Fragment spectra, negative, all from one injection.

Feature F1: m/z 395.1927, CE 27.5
m/z 59.0138 rel 0.490 ion C2H3O2-; m/z 71.0139 rel 0.551 ion C3H3O2-; m/z 73.0295 rel 0.364 ion C3H5O2-; m/z 83.0139 rel 0.145 ion C4H3O2-; m/z 85.0295 rel 0.315 ion C4H5O2-; m/z 101.0245 rel 0.632 ion C4H5O3-; m/z 113.0246 rel 0.264 ion C5H5O3-; m/z 161.0457 rel 0.221 ion C6H9O5-; m/z 263.1501 rel 1.000 ion C12H23O6-; m/z 395.1924 rel 0.742 ion C17H31O10- (precursor)
-> Likely formula C17H32O10 ([M-H]-, ion C17H31O10-).

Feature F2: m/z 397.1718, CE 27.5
m/z 59.0138 rel 0.916 ion C2H3O2-; m/z 71.0139 rel 0.762 ion C3H3O2-; m/z 73.0295 rel 0.314 ion C3H5O2-; m/z 85.0296 rel 0.413 ion C4H5O2-; m/z 89.0245 rel 0.250 ion C3H5O3-; m/z 101.0245 rel 1.000 ion C4H5O3-; m/z 113.0246 rel 0.320 ion C5H5O3-; m/z 161.0457 rel 0.270 ion C6H9O5-; m/z 235.1188 rel 0.618 ion C10H19O6-; m/z 397.1709 rel 0.291 ion C16H29O11- (precursor)
-> Composition C16H29O11-; not identified further.

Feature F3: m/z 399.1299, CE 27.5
m/z 59.0139 rel 0.262 ion C2H3O2-; m/z 71.0139 rel 0.234 ion C3H3O2-; m/z 101.0246 rel 0.240 ion C4H5O3-; m/z 132.0219 rel 0.170; m/z 160.0168 rel 0.796; m/z 161.0459 rel 0.156 ion C6H9O5-; m/z 175.0403 rel 1.000 ion C10H7O3-; m/z 193.0508 rel 0.194 ion C10H9O4-; m/z 251.1137 rel 0.349 ion C10H19O7-; m/z 399.1299 rel 0.665 ion C18H23O10- (precursor)
-> Likely formula C18H24O10 ([M-H]-, ion C18H23O10-). Class: Cinnamic acids and derivatives.
Chance of each structure for C18H24O10 [M-H]-: COc1cc(C=CC(=O)OCCOC2OC(CO)C(O)C(O)C2O)ccc1O (in silico) (0.13); other (0.87)

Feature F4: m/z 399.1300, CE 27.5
m/z 59.0138 rel 0.067 ion C2H3O2-; m/z 71.0139 rel 0.066 ion C3H3O2-; m/z 101.0246 rel 0.066 ion C4H5O3-; m/z 132.0218 rel 0.177; m/z 133.0301 rel 0.051 ion C8H5O2-; m/z 134.0376 rel 0.147 ion C8H6O2-•; m/z 160.0167 rel 0.850; m/z 175.0402 rel 1.000 ion C10H7O3-; m/z 193.0507 rel 0.177 ion C10H9O4-; m/z 399.1297 rel 0.636 ion C18H23O10- (precursor)
-> Likely formula C18H24O10 ([M-H]-, ion C18H23O10-).
Chance of each structure for C18H24O10 [M-H]-: COc1cc(C=CC(=O)OCCOC2OC(CO)C(O)C(O)C2O)ccc1O (in silico) (0.13); other (0.87)

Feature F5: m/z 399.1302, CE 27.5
m/z 59.0139 rel 0.068 ion C2H3O2-; m/z 71.0139 rel 0.067 ion C3H3O2-; m/z 101.0245 rel 0.060 ion C4H5O3-; m/z 132.0219 rel 0.186; m/z 133.0298 rel 0.058 ion C8H5O2-; m/z 134.0376 rel 0.143 ion C8H6O2-•; m/z 160.0167 rel 0.854; m/z 175.0402 rel 1.000 ion C10H7O3-; m/z 193.0508 rel 0.177 ion C10H9O4-; m/z 399.1298 rel 0.562 ion C18H23O10- (precursor)
-> Likely formula C18H24O10 ([M-H]-, ion C18H23O10-). Class: Cinnamic acids and derivatives.
Chance of each structure for C18H24O10 [M-H]-: COc1cc(C=CC(=O)OCCOC2OC(CO)C(O)C(O)C2O)ccc1O (in silico) (0.13); other (0.87)

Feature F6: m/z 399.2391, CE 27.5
m/z 83.0503 rel 0.067 ion C5H7O-; m/z 155.1080 rel 0.070 ion C9H15O2-; m/z 163.1130 rel 0.080 ion C11H15O-; m/z 209.1185 rel 1.000 ion C12H17O3-; m/z 289.1810 rel 0.086 ion C18H25O3-; m/z 307.1917 rel 0.987 ion C18H27O4- loss of C3H8O3; m/z 308.1953 rel 0.104; m/z 325.2023 rel 0.105 ion C18H29O5- loss of C3H6O2; m/z 381.2286 rel 0.313 ion C21H33O6- loss of H2O; m/z 399.2385 rel 0.104 ion C21H35O7- (precursor)
-> Composition C21H35O7-; not identified further.

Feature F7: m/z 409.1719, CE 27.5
m/z 59.0138 rel 0.897 ion C2H3O2-; m/z 71.0139 rel 0.684 ion C3H3O2-; m/z 73.0295 rel 0.276 ion C3H5O2-; m/z 89.0245 rel 1.000 ion C3H5O3-; m/z 99.0089 rel 0.303 ion C4H3O3-; m/z 101.0245 rel 0.487 ion C4H5O3-; m/z 113.0246 rel 0.169 ion C5H5O3-; m/z 149.0457 rel 0.546 ion C5H9O5-; m/z 277.1297 rel 0.268 ion C12H21O7-; m/z 409.1721 rel 0.319 ion C17H29O11- (precursor)
-> Likely formula C17H30O11 ([M-H]-, ion C17H29O11-).

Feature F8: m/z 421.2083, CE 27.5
m/z 59.0131 rel 0.326 ion C2H3O2-; m/z 71.0130 rel 0.252 ion C3H3O2-; m/z 85.0296 rel 0.063 ion C4H5O2-; m/z 89.0245 rel 0.067 ion C3H5O3-; m/z 101.0245 rel 0.123 ion C4H5O3-; m/z 113.0246 rel 0.065 ion C5H5O3-; m/z 143.0715 rel 0.066 ion C7H11O3-; m/z 377.1818 rel 1.000 ion C17H29O9- loss of C2H4O; m/z 378.1848 rel 0.092; m/z 421.2087 rel 0.220 ion C19H33O10- (precursor)
-> Likely formula C19H34O10 ([M-H]-, ion C19H33O10-).

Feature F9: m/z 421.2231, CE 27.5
m/z 67.0190 rel 0.068 ion C4H3O-; m/z 85.0295 rel 0.042 ion C4H5O2-; m/z 111.0089 rel 1.000 ion C5H3O3-; m/z 112.0124 rel 0.024; m/z 291.1967 rel 0.058 ion C18H27O3-; m/z 309.2073 rel 0.255 ion C18H29O4-; m/z 310.2107 rel 0.023; m/z 359.2233 rel 0.044 ion C22H31O4- loss of CH2O3
-> Composition C23H33O7-; not identified further.

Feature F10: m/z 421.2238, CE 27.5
m/z 67.0190 rel 0.056 ion C4H3O-; m/z 85.0297 rel 0.036; m/z 111.0089 rel 1.000 ion C5H3O3-; m/z 112.0124 rel 0.028; m/z 291.1967 rel 0.116 ion C18H27O3-; m/z 309.2074 rel 0.203 ion C18H29O4-; m/z 310.2108 rel 0.020; m/z 333.2437 rel 0.025
-> Composition C23H33O7-; not identified further.

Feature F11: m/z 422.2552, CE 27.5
m/z 59.0138 rel 0.209 ion C2H3O2-; m/z 71.0139 rel 0.171 ion C3H3O2-; m/z 85.0295 rel 0.083 ion C4H5O2-; m/z 89.0245 rel 0.084 ion C3H5O3-; m/z 101.0245 rel 0.140 ion C4H5O3-; m/z 113.0246 rel 0.078 ion C5H5O3-; m/z 372.2181 rel 0.074 ion C22H30NO4- loss of CH6O2; m/z 386.2337 rel 0.071 ion C23H32NO4- loss of 2 H2O; m/z 404.2444 rel 1.000 ion C23H34NO5- loss of H2O; m/z 405.2479 rel 0.153
-> Likely formula C23H37NO6 ([M-H]-, ion C23H36NO6-). Class: Prenol lipids.

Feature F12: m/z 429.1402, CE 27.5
m/z 59.0138 rel 0.151 ion C2H3O2-; m/z 71.0138 rel 0.088 ion C3H3O2-; m/z 101.0246 rel 0.090 ion C4H5O3-; m/z 149.0246 rel 0.127 ion C8H5O3-; m/z 164.0482 rel 0.105 ion C9H8O3-•; m/z 175.0037 rel 0.356; m/z 190.0273 rel 0.895 ion C10H6O4-•; m/z 205.0506 rel 1.000 ion C11H9O4-; m/z 223.0613 rel 0.183 ion C11H11O5-; m/z 429.1403 rel 0.760 ion C19H25O11- (precursor)
-> Likely formula C19H26O11 ([M-H]-, ion C19H25O11-).

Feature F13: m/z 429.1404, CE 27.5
m/z 59.0139 rel 0.066 ion C2H3O2-; m/z 61.9884 rel 0.068; m/z 101.0246 rel 0.072 ion C4H5O3-; m/z 149.0246 rel 0.098 ion C8H5O3-; m/z 164.0481 rel 0.104 ion C9H8O3-•; m/z 175.0039 rel 0.291; m/z 190.0274 rel 0.793 ion C10H6O4-•; m/z 205.0508 rel 1.000 ion C11H9O4-; m/z 223.0615 rel 0.163 ion C11H11O5-; m/z 429.1404 rel 0.746 ion C19H25O11- (precursor)
-> Likely formula C19H26O11 ([M-H]-, ion C19H25O11-). Class: Cinnamic acids and derivatives.

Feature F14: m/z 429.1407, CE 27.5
m/z 59.0138 rel 0.260 ion C2H3O2-; m/z 71.0139 rel 0.103 ion C3H3O2-; m/z 101.0246 rel 0.134 ion C4H5O3-; m/z 135.0454 rel 0.395 ion C8H7O2-; m/z 149.0246 rel 0.106 ion C8H5O3-; m/z 175.0038 rel 0.338; m/z 190.0273 rel 0.907 ion C10H6O4-•; m/z 205.0508 rel 1.000 ion C11H9O4-; m/z 223.0614 rel 0.177 ion C11H11O5-; m/z 429.1403 rel 0.808 ion C19H25O11- (precursor)
-> Likely formula C19H26O11 ([M-H]-, ion C19H25O11-). Class: Cinnamic acids and derivatives.

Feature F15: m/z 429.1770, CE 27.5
m/z 59.0139 rel 1.000 ion C2H3O2-; m/z 71.0139 rel 0.346 ion C3H3O2-; m/z 89.0246 rel 0.429 ion C3H5O3-; m/z 101.0246 rel 0.217 ion C4H5O3-; m/z 113.0247 rel 0.160 ion C5H5O3-; m/z 119.0352 rel 0.193 ion C4H7O4-; m/z 161.1338 rel 0.188; m/z 205.1235 rel 0.421 ion C13H17O2-; m/z 249.1133 rel 0.513 ion C14H17O4-; m/z 429.1757 rel 0.097 ion C20H29O10- (precursor)
-> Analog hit: 12:4+3O fatty acyl hexoside | O=C(O)CC1CCC(=O)C1CC=CCCOC1OC(CO)C(O)C(O)C1O | [M-H]- | delta +42.0106 | +C2H2O. Formula C20H30O10, [M-H]-. Most simply an acetyl group added, position undetermined. Treat the relationship as a lead only.

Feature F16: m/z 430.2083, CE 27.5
m/z 59.0139 rel 1.000 ion C2H3O2-; m/z 71.0139 rel 0.402 ion C3H3O2-; m/z 73.0295 rel 0.143 ion C3H5O2-; m/z 85.0296 rel 0.118 ion C4H5O2-; m/z 89.0243 rel 0.194 ion C3H5O3-; m/z 101.0248 rel 0.331 ion C4H5O3-; m/z 113.0246 rel 0.177 ion C5H5O3-; m/z 161.0457 rel 0.172 ion C6H9O5-; m/z 283.0606 rel 0.127; m/z 311.0560 rel 0.171
-> Composition C20H32NO9-; not identified further.

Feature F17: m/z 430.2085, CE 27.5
m/z 59.0139 rel 1.000 ion C2H3O2-; m/z 69.0835 rel 0.292; m/z 71.0139 rel 0.347 ion C3H3O2-; m/z 85.0295 rel 0.165 ion C4H5O2-; m/z 89.0246 rel 0.274 ion C3H5O3-; m/z 101.0249 rel 0.197 ion C4H5O3-; m/z 113.0245 rel 0.165 ion C5H5O3-; m/z 154.0149 rel 0.347 ion C6H4NO4-; m/z 161.0454 rel 0.160 ion C6H9O5-; m/z 241.0136 rel 0.133
-> Composition C20H32NO9-; not identified further.

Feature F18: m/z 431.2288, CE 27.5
m/z 59.0138 rel 1.000 ion C2H3O2-; m/z 71.0139 rel 0.057 ion C3H3O2-; m/z 85.0295 rel 0.026; m/z 89.0246 rel 0.042 ion C3H5O3-; m/z 101.0246 rel 0.036; m/z 113.0245 rel 0.025; m/z 119.0350 rel 0.023; m/z 161.0459 rel 0.026; m/z 431.2292 rel 0.037 ion C21H35O9- (precursor)
-> Composition C21H35O9-; not identified further.

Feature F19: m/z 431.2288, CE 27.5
m/z 59.0139 rel 0.450 ion C2H3O2-; m/z 71.0139 rel 0.314 ion C3H3O2-; m/z 73.0295 rel 0.104 ion C3H5O2-; m/z 83.0140 rel 0.074 ion C4H3O2-; m/z 85.0296 rel 0.167 ion C4H5O2-; m/z 89.0245 rel 0.137 ion C3H5O3-; m/z 101.0245 rel 0.263 ion C4H5O3-; m/z 113.0246 rel 0.119 ion C5H5O3-; m/z 161.0458 rel 0.044 ion C6H9O5-; m/z 431.2285 rel 1.000 ion C21H35O9- (precursor)
-> Likely formula C21H36O9 ([M-H]-, ion C21H35O9-).

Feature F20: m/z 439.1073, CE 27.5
m/z 59.0139 rel 0.024; m/z 79.9575 rel 0.076; m/z 96.9602 rel 1.000 ion HO4S-; m/z 269.0818 rel 0.022; m/z 314.1165 rel 0.022; m/z 439.1074 rel 0.358 ion C20H23O9S- (precursor)
-> Likely formula C20H24O9S ([M-H]-, ion C20H23O9S-).
Chance of each structure for C20H24O9S [M-H]-: COc1cc(CC2COC(c3ccc(O)c(OC)c3)C2COS(=O)(=O)O)ccc1O (in silico) (0.13); COc1cc(C2c3cc(O)c(OC)cc3CC(CO)C2COS(=O)(=O)O)ccc1O (0.05); other (0.82)

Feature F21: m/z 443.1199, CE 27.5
m/z 59.0139 rel 0.268 ion C2H3O2-; m/z 71.0139 rel 0.276 ion C3H3O2-; m/z 75.0087 rel 0.189 ion C2H3O3-; m/z 85.0296 rel 0.290 ion C4H5O2-; m/z 113.0246 rel 0.379 ion C5H5O3-; m/z 134.0376 rel 0.797 ion C8H6O2-•; m/z 193.0508 rel 0.466 ion C10H9O4-; m/z 249.0617 rel 0.385 ion C9H13O8-; m/z 267.0720 rel 1.000 ion C9H15O9-; m/z 443.1185 rel 0.723 ion C19H23O12- (precursor)
-> Composition C19H23O12-; not identified further. Class: Organooxygen compounds.

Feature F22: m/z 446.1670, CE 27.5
m/z 57.0345 rel 0.319 ion C3H5O-; m/z 59.0138 rel 0.122 ion C2H3O2-; m/z 89.0244 rel 0.027; m/z 99.0452 rel 0.151 ion C5H7O2-; m/z 101.0245 rel 0.067 ion C4H5O3-; m/z 125.0246 rel 0.088 ion C6H5O3-; m/z 140.0719 rel 1.000 ion C7H10NO2-; m/z 141.0753 rel 0.039; m/z 152.0356 rel 0.034; m/z 302.1239 rel 0.028
-> Precursor ion composition C19H28NO11-; no structure assigned.

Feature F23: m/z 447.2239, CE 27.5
m/z 59.0138 rel 0.473 ion C2H3O2-; m/z 71.0139 rel 0.697 ion C3H3O2-; m/z 73.0295 rel 0.330 ion C3H5O2-; m/z 85.0295 rel 0.303 ion C4H5O2-; m/z 89.0245 rel 0.226 ion C3H5O3-; m/z 101.0245 rel 0.459 ion C4H5O3-; m/z 113.0246 rel 0.273 ion C5H5O3-; m/z 161.0457 rel 0.376 ion C6H9O5-; m/z 315.1814 rel 0.492 ion C16H27O6-; m/z 447.2236 rel 1.000 ion C21H35O10- (precursor)
-> Likely formula C21H36O10 ([M-H]-, ion C21H35O10-). Class: Prenol lipids.

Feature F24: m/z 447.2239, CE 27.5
m/z 59.0138 rel 0.627 ion C2H3O2-; m/z 71.0139 rel 1.000 ion C3H3O2-; m/z 73.0295 rel 0.443 ion C3H5O2-; m/z 85.0296 rel 0.469 ion C4H5O2-; m/z 89.0245 rel 0.308 ion C3H5O3-; m/z 101.0245 rel 0.623 ion C4H5O3-; m/z 113.0246 rel 0.361 ion C5H5O3-; m/z 161.0457 rel 0.608 ion C6H9O5-; m/z 315.1814 rel 0.455 ion C16H27O6-; m/z 447.2237 rel 0.961 ion C21H35O10- (precursor)
-> Likely formula C21H36O10 ([M-H]-, ion C21H35O10-). Class: Prenol lipids.

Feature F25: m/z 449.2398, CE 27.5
m/z 59.0139 rel 1.000 ion C2H3O2-; m/z 71.0139 rel 0.331 ion C3H3O2-; m/z 85.0295 rel 0.109 ion C4H5O2-; m/z 89.0245 rel 0.316 ion C3H5O3-; m/z 101.0246 rel 0.213 ion C4H5O3-; m/z 113.0247 rel 0.136 ion C5H5O3-; m/z 119.0351 rel 0.135 ion C4H7O4-; m/z 161.0458 rel 0.122 ion C6H9O5-; m/z 179.0561 rel 0.067 ion C6H11O6-; m/z 389.2184 rel 0.146 ion C19H33O8- loss of C2H4O2
-> Composition C21H37O10-; not identified further.
Chance of each structure for C19H34O8 [M+CH3COO]-: 7-Megastigmene-3,6,9-triol 9-glucoside, CC(C=CC1(O)C(C)CC(O)CC1(C)C)OC1OC(CO)C(O)C(O)C1O (0.09); Rehmaionoside B, CC(O)C=CC1(O)C(C)(C)CCCC1(C)OC1OC(CO)C(O)C(O)C1O (0.04); other (0.87)

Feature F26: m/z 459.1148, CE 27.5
m/z 75.0088 rel 0.284 ion C2H3O3-; m/z 135.0302 rel 0.404 ion C4H7O5-; m/z 135.0454 rel 1.000 ion C8H7O2-; m/z 160.0166 rel 0.173; m/z 161.0247 rel 0.276 ion C9H5O3-; m/z 175.0402 rel 0.190 ion C10H7O3-; m/z 179.0351 rel 0.769 ion C9H7O4-; m/z 237.0613 rel 0.159 ion C8H13O8-; m/z 297.0831 rel 0.744 ion C10H17O10-; m/z 323.0771 rel 0.229 ion C15H15O8-
-> Composition C19H23O13-; not identified further.

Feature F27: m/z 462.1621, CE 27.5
m/z 59.0139 rel 0.262 ion C2H3O2-; m/z 71.0139 rel 0.113 ion C3H3O2-; m/z 89.0245 rel 0.126 ion C3H5O3-; m/z 101.0245 rel 0.102 ion C4H5O3-; m/z 113.0246 rel 0.059 ion C5H5O3-; m/z 119.0352 rel 0.067 ion C4H7O4-; m/z 123.0328 rel 0.112 ion C6H5NO2-•; m/z 138.0563 rel 1.000 ion C7H8NO2-; m/z 161.0457 rel 0.044 ion C6H9O5-; m/z 462.1621 rel 0.106 ion C19H28NO12- (precursor)
-> Likely formula C19H29NO12 ([M-H]-, ion C19H28NO12-).

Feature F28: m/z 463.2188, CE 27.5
m/z 59.0138 rel 1.000 ion C2H3O2-; m/z 71.0138 rel 0.687 ion C3H3O2-; m/z 73.0295 rel 0.225 ion C3H5O2-; m/z 89.0245 rel 0.962 ion C3H5O3-; m/z 99.0088 rel 0.257 ion C4H3O3-; m/z 101.0245 rel 0.505 ion C4H5O3-; m/z 113.0245 rel 0.214 ion C5H5O3-; m/z 131.0351 rel 0.166 ion C5H7O4-; m/z 149.0457 rel 0.579 ion C5H9O5-; m/z 463.2187 rel 0.414 ion C21H35O11- (precursor)
-> Likely formula C21H36O11 ([M-H]-, ion C21H35O11-). Class: Prenol lipids.

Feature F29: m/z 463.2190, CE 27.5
m/z 59.0139 rel 1.000 ion C2H3O2-; m/z 71.0139 rel 0.970 ion C3H3O2-; m/z 73.0295 rel 0.347 ion C3H5O2-; m/z 89.0245 rel 0.934 ion C3H5O3-; m/z 101.0246 rel 0.598 ion C4H5O3-; m/z 113.0246 rel 0.304 ion C5H5O3-; m/z 149.0457 rel 0.396 ion C5H9O5-; m/z 161.0458 rel 0.351 ion C6H9O5-; m/z 331.1762 rel 0.300 ion C16H27O7-; m/z 463.2191 rel 0.993 ion C21H35O11- (precursor)
-> Likely formula C21H36O11 ([M-H]-, ion C21H35O11-). Class: Prenol lipids.

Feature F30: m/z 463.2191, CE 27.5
m/z 59.0139 rel 0.897 ion C2H3O2-; m/z 71.0139 rel 0.579 ion C3H3O2-; m/z 73.0296 rel 0.217 ion C3H5O2-; m/z 89.0245 rel 1.000 ion C3H5O3-; m/z 99.0089 rel 0.297 ion C4H3O3-; m/z 101.0246 rel 0.417 ion C4H5O3-; m/z 149.0457 rel 0.569 ion C5H9O5-; m/z 271.0251 rel 0.230; m/z 300.0273 rel 0.391; m/z 463.2191 rel 0.296 ion C21H35O11- (precursor)
-> Likely formula C21H36O11 ([M-H]-, ion C21H35O11-).

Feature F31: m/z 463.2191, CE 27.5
m/z 59.0138 rel 0.167 ion C2H3O2-; m/z 71.0139 rel 0.086 ion C3H3O2-; m/z 87.0088 rel 0.050 ion C3H3O3-; m/z 89.0245 rel 0.064 ion C3H5O3-; m/z 101.0245 rel 0.090 ion C4H5O3-; m/z 165.1286 rel 0.210 ion C11H17O-; m/z 183.1391 rel 1.000 ion C11H19O2-; m/z 227.1289 rel 0.269 ion C12H19O4-; m/z 253.0928 rel 0.092 ion C9H17O8-; m/z 463.2168 rel 0.843 ion C21H35O11- (precursor)
-> Likely formula C21H36O11 ([M-H]-, ion C21H35O11-).

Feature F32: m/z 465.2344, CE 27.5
m/z 59.0139 rel 0.915 ion C2H3O2-; m/z 71.0139 rel 0.488 ion C3H3O2-; m/z 73.0295 rel 0.258 ion C3H5O2-; m/z 89.0245 rel 1.000 ion C3H5O3-; m/z 99.0089 rel 0.266 ion C4H3O3-; m/z 101.0245 rel 0.422 ion C4H5O3-; m/z 113.0248 rel 0.134 ion C5H5O3-; m/z 131.0350 rel 0.165 ion C5H7O4-; m/z 149.0456 rel 0.505 ion C5H9O5-; m/z 191.0564 rel 0.131 ion C7H11O6-
-> Likely formula C21H38O11 ([M-H]-, ion C21H37O11-).

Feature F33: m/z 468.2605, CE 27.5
m/z 59.0139 rel 1.000 ion C2H3O2-; m/z 358.2021 rel 0.045 ion C21H28NO4-; m/z 390.2271 rel 0.058; m/z 408.2393 rel 0.197 ion C22H34NO6- loss of C2H4O2; m/z 409.2437 rel 0.021; m/z 468.2632 rel 0.027 ion C24H38NO8- (precursor)
-> Composition C24H38NO8-; not identified further. Class: Prenol lipids.

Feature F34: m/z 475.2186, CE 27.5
m/z 57.0345 rel 0.786 ion C3H5O-; m/z 59.0138 rel 1.000 ion C2H3O2-; m/z 71.0138 rel 0.233 ion C3H3O2-; m/z 73.0295 rel 0.188 ion C3H5O2-; m/z 89.0245 rel 0.186 ion C3H5O3-; m/z 99.0452 rel 0.755 ion C5H7O2-; m/z 101.0245 rel 0.426 ion C4H5O3-; m/z 113.0246 rel 0.152 ion C5H5O3-; m/z 125.0246 rel 0.354 ion C6H5O3-; m/z 191.0562 rel 0.303 ion C7H11O6-
-> Composition C22H35O11-; not identified further. Class: Saccharolipids.

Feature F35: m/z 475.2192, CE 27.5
m/z 57.0345 rel 0.516 ion C3H5O-; m/z 59.0139 rel 1.000 ion C2H3O2-; m/z 71.0139 rel 0.201 ion C3H3O2-; m/z 73.0295 rel 0.069 ion C3H5O2-; m/z 89.0245 rel 0.145 ion C3H5O3-; m/z 99.0453 rel 0.448 ion C5H7O2-; m/z 101.0246 rel 0.244 ion C4H5O3-; m/z 113.0245 rel 0.110 ion C5H5O3-; m/z 125.0247 rel 0.129 ion C6H5O3-; m/z 415.2345 rel 0.071
-> Likely formula C22H36O11 ([M-H]-, ion C22H35O11-). Class: Saccharolipids.

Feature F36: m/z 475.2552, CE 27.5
m/z 59.0138 rel 1.000 ion C2H3O2-; m/z 71.0139 rel 0.316 ion C3H3O2-; m/z 73.0295 rel 0.108 ion C3H5O2-; m/z 85.0296 rel 0.107 ion C4H5O2-; m/z 89.0246 rel 0.161 ion C3H5O3-; m/z 101.0245 rel 0.211 ion C4H5O3-; m/z 113.0247 rel 0.127 ion C5H5O3-; m/z 161.0459 rel 0.094 ion C6H9O5-; m/z 415.2345 rel 0.146 ion C21H35O8- loss of C2H4O2; m/z 433.2442 rel 0.116 ion C21H37O9- loss of C2H2O
-> Composition C23H39O10-; not identified further.

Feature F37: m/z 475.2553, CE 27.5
m/z 59.0138 rel 1.000 ion C2H3O2-; m/z 71.0139 rel 0.275 ion C3H3O2-; m/z 73.0295 rel 0.072 ion C3H5O2-; m/z 85.0296 rel 0.073 ion C4H5O2-; m/z 89.0245 rel 0.248 ion C3H5O3-; m/z 101.0245 rel 0.180 ion C4H5O3-; m/z 113.0246 rel 0.165 ion C5H5O3-; m/z 119.0352 rel 0.095 ion C4H7O4-; m/z 161.0456 rel 0.074 ion C6H9O5-; m/z 415.2334 rel 0.083 ion C21H35O8- loss of C2H4O2
-> Composition C23H39O10-; not identified further.

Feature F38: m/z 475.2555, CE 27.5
m/z 57.0345 rel 0.137 ion C3H5O-; m/z 59.0138 rel 1.000 ion C2H3O2-; m/z 71.0139 rel 0.232 ion C3H3O2-; m/z 73.0295 rel 0.090 ion C3H5O2-; m/z 89.0245 rel 0.145 ion C3H5O3-; m/z 99.0453 rel 0.112 ion C5H7O2-; m/z 101.0245 rel 0.206 ion C4H5O3-; m/z 113.0245 rel 0.107 ion C5H5O3-; m/z 415.2336 rel 0.137 ion C21H35O8- loss of C2H4O2; m/z 433.2440 rel 0.100 ion C21H37O9- loss of C2H2O
-> Composition C23H39O10-; not identified further.

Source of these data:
Species named by the depositors: Aconitum carmichaelii
Mass spectrometer: Q Exactive
Data set: Reference metabolome of Aconitum carmichaelii, several tissues, redundant spectra removed
